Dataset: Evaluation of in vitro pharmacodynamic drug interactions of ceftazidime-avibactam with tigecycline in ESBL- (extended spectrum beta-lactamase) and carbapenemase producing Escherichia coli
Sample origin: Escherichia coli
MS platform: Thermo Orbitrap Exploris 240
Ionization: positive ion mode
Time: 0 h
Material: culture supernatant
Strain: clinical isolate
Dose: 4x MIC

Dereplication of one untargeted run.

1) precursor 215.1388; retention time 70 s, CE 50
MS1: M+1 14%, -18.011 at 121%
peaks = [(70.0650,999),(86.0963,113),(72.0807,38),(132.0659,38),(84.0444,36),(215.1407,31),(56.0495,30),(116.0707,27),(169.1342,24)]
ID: Level 3: C10H18N2O3 | [M+H]+ | H-Pro-Val-OH or isomer | CC(C)C(NC(=O)C1CCCN1)C(=O)O.
Peak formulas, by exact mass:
- 70.0650: C4H8N+
- 72.0807: C4H10N+
- 84.0444: C4H6NO+
- 86.0963: C5H12N+
- 116.0707: C5H10NO2+ (C5H9NO lost)
- 169.1342: C9H17N2O+ (CH2O2 lost)
- 215.1407: C10H19N2O3+ (precursor)

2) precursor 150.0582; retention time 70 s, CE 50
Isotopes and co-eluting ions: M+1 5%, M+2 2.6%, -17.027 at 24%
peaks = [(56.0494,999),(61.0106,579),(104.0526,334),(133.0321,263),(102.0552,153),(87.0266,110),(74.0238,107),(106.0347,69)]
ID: Methionine, C5H11NO2S, [M+H]+, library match (level 2). SMILES C(CC(N)C(=O)O)SC. Class: Organic acids and derivatives > Carboxylic acids and derivatives.
Peak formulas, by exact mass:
- 56.0494: C3H6N+ (C2H6O2S lost)
- 61.0106: C2H5S+ (C3H7NO2 lost)
- 74.0238: C2H4NO2+ (C3H8S lost)
- 87.0266: C4H7S+ (CH5NO2 lost)
- 102.0552: C4H8NO2+ (CH4S lost)
- 104.0526: C4H10NS+ (CH2O2 lost)
- 133.0321: C5H9O2S+ (NH3 lost)

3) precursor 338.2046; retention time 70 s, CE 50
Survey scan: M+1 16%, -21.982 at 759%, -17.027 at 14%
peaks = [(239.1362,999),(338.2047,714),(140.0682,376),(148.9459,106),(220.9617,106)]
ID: Ion C15H29N3NaO4+, likely [M+Na]+ of C15H29N3O4; structure open.
Chance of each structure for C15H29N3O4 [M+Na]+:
- CC(C)C(N)C(=O)NC(C(=O)NC(C(=O)O)C(C)C)C(C)C 46%
- not listed 54%
Peak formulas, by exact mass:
- 140.0682: C5H11NNaO2+
- 239.1362: C10H20N2NaO3+ (C5H9NO lost)
- 338.2047: C15H29N3NaO4+ (precursor)
